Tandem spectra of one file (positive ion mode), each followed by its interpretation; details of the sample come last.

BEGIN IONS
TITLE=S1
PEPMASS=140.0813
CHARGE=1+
54.0334 3
57.9344 40
68.0491 6 C4H6N+
81.0443 100 C4H5N2+
95.0599 42 C5H7N2+
98.9609 13
99.0549 5 C4H7N2O+
101.9888 2
116.9713 41
123.0547 87 C6H7N2O+
136.0213 2
140.0812 7 C6H10N3O+ precursor
END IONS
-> Composition C6H10N3O+; not identified further. (p = 1.00). tR 8.0 min. Collision energy 35.

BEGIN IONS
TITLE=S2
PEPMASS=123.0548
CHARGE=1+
54.0336 9 C3H4N+
57.9584 5
68.0491 9 C4H6N+
81.0443 100 C4H5N2+
95.0599 36 C5H7N2+
99.0550 5
101.0271 5
123.0547 47 C6H7N2O+ precursor
END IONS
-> Composition C6H7N2O+; not identified further. Class: Azoles. (p = 1.00). tR 8.0 min. Collision energy 35.

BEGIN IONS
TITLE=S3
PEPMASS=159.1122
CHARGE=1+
57.0695 18 C4H9+
70.0648 100 C4H8N+
77.9244 10
83.9771 7
97.0138 8
100.0752 63 C5H10NO+
END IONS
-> C7H15N2O2+; most likely C7H14N2O2 as [M+H]+. No structure assigned. Class: Carboxylic acids and derivatives. (p = 0.94). tR 8.1 min. Collision energy 35.

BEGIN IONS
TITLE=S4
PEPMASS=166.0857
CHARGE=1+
79.0539 4 C6H7+
91.0541 2 C7H7+
93.0695 4 C7H9+
103.0538 24 C8H7+
107.0487 3 C7H7O+
120.0803 100 C8H10N+
166.0857 5 C9H12NO2+ precursor
END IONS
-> [M+H]+ of Phenylalanine (C9H11NO2); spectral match. NC(Cc1ccccc1)C(=O)O. (Organic acids and derivatives > Carboxylic acids and derivatives). tR 8.1 min. Collision energy 35.

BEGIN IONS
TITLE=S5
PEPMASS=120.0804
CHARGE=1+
68.9669 15
95.0488 40
103.0538 100 C8H7+
120.0802 82 C8H10N+ precursor
END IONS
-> Composition C8H10N+; not identified further. (p = 1.00). tR 8.2 min. Collision energy 35.

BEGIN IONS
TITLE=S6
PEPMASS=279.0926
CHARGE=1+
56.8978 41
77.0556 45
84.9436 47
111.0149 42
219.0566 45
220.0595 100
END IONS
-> Not annotated. tR 8.2 min. Collision energy 35.

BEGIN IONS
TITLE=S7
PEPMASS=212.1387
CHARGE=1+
64.8838 5
67.0042 4
70.0648 100 C4H8N+
74.9671 4
78.9010 4
82.0207 4
87.0313 5
115.0861 33 C5H11N2O+
155.0849 4
197.1318 12
212.1386 9 C10H18N3O2+ precursor
END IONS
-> C10H18N3O2+; most likely C10H17N3O2 as [M+H]+. No structure assigned. Class: Carboxylic acids and derivatives. (p = 0.97). tR 8.3 min. Collision energy 35.

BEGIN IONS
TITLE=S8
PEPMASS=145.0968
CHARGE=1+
57.0332 3
58.0648 14 C3H8N+
62.9287 3
68.9032 3
86.0596 100 C4H8NO+
87.0630 13
87.0656 2
121.9656 3
END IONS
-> C6H13N2O2+; most likely C6H12N2O2 as [M+H]+. No structure assigned. (p = 0.95). tR 8.3 min. Collision energy 35.

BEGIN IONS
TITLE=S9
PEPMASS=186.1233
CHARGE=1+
70.0648 100 C4H8N+
141.1017 13 C7H13N2O+
169.0966 5 C8H13N2O2+
186.1230 3 C8H16N3O2+ precursor
END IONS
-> C8H16N3O2+; most likely C8H15N3O2 as [M+H]+. No structure assigned. Class: Carboxylic acids and derivatives. (p = 0.99). tR 8.3 min. Collision energy 35.
Structure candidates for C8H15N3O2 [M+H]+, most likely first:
- N-[(2S)-1-amino-1-oxopropan-2-yl]pyrrolidine-2-carboxamide, CC(NC(=O)C1CCCN1)C(N)=O 0.32
- something else 0.68

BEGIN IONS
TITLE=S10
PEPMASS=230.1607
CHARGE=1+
70.0648 73 C4H8N+
90.9176 31
98.0595 51 C5H8NO+
112.0861 32 C5H10N3+
115.0859 100 C5H11N2O+
140.0813 36 C6H10N3O+
157.1077 28 C6H13N4O+
161.8806 34
166.1047 29
167.1974 29
171.1123 53 C8H15N2O2+
195.8394 29
196.1074 40
213.1345 36 C9H17N4O2+
230.1602 97 C9H20N5O2+ precursor
END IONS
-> C9H20N5O2+; most likely C9H19N5O2 as [M+H]+. No structure assigned. Class: Carboxylic acids and derivatives. (p = 0.92). tR 8.3 min. Collision energy 35.
Structure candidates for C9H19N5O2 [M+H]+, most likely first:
- 2-amino-5-(diaminomethylideneamino)-N-propanoylpentanamide, CCC(=O)NC(=O)C(N)CCCN=C(N)N 0.29
- CCC(=O)NC(CCCN=C(N)N)C(N)=O (in silico) 0.07
- CC(=O)CNC(=O)C(N)CCCN=C(N)N 0.03
- something else 0.61

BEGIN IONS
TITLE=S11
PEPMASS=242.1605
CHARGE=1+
70.0648 27 C4H8N+
72.0647 6
86.0597 27 C4H8NO+
98.9889 8
111.0549 9 C5H7N2O+
126.9391 7
128.0813 78 C5H10N3O+
129.1019 8 C6H13N2O+
138.0910 16 C8H12NO+
157.8459 7
183.1121 100 C9H15N2O2+
242.1605 31 C10H20N5O2+ precursor
END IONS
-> C10H20N5O2+; most likely C10H19N5O2 as [M+H]+. No structure assigned. Class: Carboxylic acids and derivatives. (p = 0.98). tR 8.3 min. Collision energy 35.
Structure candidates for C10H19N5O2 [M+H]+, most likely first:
- NC(=O)C1CCCN1C(=O)CCCN=C(N)N (in silico) 0.15
- NC(N)=NCCCC(=O)NC(=O)C1CCCN1 (in silico) 0.04
- NC(N)=NCCCC(=O)NC1CCCNC1=O (in silico) 0.03
- something else 0.78

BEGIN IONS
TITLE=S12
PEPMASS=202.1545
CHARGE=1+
58.0648 4 C3H8N+
84.0804 2
144.1013 100 C7H14NO2+
END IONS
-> Composition C9H20N3O2+; not identified further. (p = 0.97). tR 8.3 min. Collision energy 35.

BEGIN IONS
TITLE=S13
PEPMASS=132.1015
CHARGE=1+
57.0570 4
58.0648 30 C3H8N+
59.0726 19
69.0695 22 C5H9+
86.0960 100 C5H12N+
115.0942 3
132.1013 41 C6H14NO2+ precursor
END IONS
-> C6H14NO2+; most likely C6H13NO2 as [M+H]+. No structure assigned. (p = 0.90). tR 8.4 min. Collision energy 35.
Structure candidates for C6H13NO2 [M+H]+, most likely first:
- Alanine betaine, CC(C(=O)[O-])[N+](C)(C)C 0.25
- Leucine, CC(C)CC(N)C(=O)O 0.06
- Isoleucine, CCC(C)C(N)C(=O)O 0.06
- something else 0.63

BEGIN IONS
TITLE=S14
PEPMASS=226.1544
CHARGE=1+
53.9232 4
55.9386 5
70.0648 29 C4H8N+
84.0804 18 C5H10N+
125.0705 55 C6H9N2O+
154.0732 18 C7H10N2O2+•
181.1325 13 C10H17N2O+
209.1277 100 C11H17N2O2+
219.0438 5
226.1543 45 C11H20N3O2+ precursor
END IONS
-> C11H20N3O2+; most likely C11H19N3O2 as [M+H]+. No structure assigned. Class: Carboxylic acids and derivatives. (p = 0.82). tR 8.4 min. Collision energy 35.
Structure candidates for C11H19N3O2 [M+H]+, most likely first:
- NCCCCC1NC(=O)C2CCCN2C1=O 0.30
- something else 0.70

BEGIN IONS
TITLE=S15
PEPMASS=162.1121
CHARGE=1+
57.0332 8 C3H5O+
58.0648 5 C3H8N+
59.0726 3
60.0804 48 C3H10N+
85.0280 33 C4H5O2+
102.0908 25 C5H12NO+
103.0385 55 C4H7O3+
162.1118 100 C7H16NO3+ precursor
END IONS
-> Composition C7H16NO3+; not identified further. Class: Organonitrogen compounds. (p = 1.00). tR 8.6 min. Collision energy 35.

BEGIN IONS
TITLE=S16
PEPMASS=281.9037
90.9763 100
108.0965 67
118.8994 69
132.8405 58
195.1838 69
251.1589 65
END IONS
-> Not annotated. tR 8.7 min. Collision energy 35.

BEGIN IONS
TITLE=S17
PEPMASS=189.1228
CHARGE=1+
67.9872 14
70.9411 16
72.0804 32 C4H10N+
79.0224 19
84.9300 14
86.0960 100 C5H12N+
118.0862 19 C5H12NO2+
121.9721 16
135.9590 16
143.1177 28 C7H15N2O+
147.1545 18
180.2043 16
END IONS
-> C8H17N2O3+; most likely C8H16N2O3 as [M+H]+. No structure assigned. Class: Carboxylic acids and derivatives. (p = 0.92). tR 8.7 min. Collision energy 35.
Structure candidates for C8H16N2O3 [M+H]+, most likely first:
- Ala-Val, CC(N)C(=O)NC(C(=O)O)C(C)C 0.12
- CCCNC(C)C(=O)NCC(=O)O (in silico) 0.04
- something else 0.84

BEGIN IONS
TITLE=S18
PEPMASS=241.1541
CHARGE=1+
58.0648 14 C3H8N+
70.0648 3 C4H8N+
81.9749 2
82.9075 2
84.0803 7 C5H10N+
86.9606 2
128.1063 4 C7H14NO+
176.9684 2
196.0960 4 C10H14NO3+
241.1537 100 C12H21N2O3+ precursor
END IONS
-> Composition C12H21N2O3+; not identified further. Class: Carboxylic acids and derivatives. (p = 1.00). tR 8.7 min. Collision energy 35.
Structure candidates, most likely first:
- N,N-dimethyl-prolyl-proline, C[N+]1(C)CCCC1C(=O)N1CCCC1C(=O)O as [M]+ 0.30
- CN(C)CCC=CC(=O)N1CCCC1C(=O)O as [M+H]+ (in silico) 0.03
- something else 0.67

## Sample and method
Organism: Homo sapiens
Mass spectrometer: Obitrap ID-X Tribrid
Material: tibial bone
Method: HILIC, positive ESI, metabolomics
Clinical group: deceased body donor
Decomposition stage: Skeletonised
Time: 834 days post-mortem
Data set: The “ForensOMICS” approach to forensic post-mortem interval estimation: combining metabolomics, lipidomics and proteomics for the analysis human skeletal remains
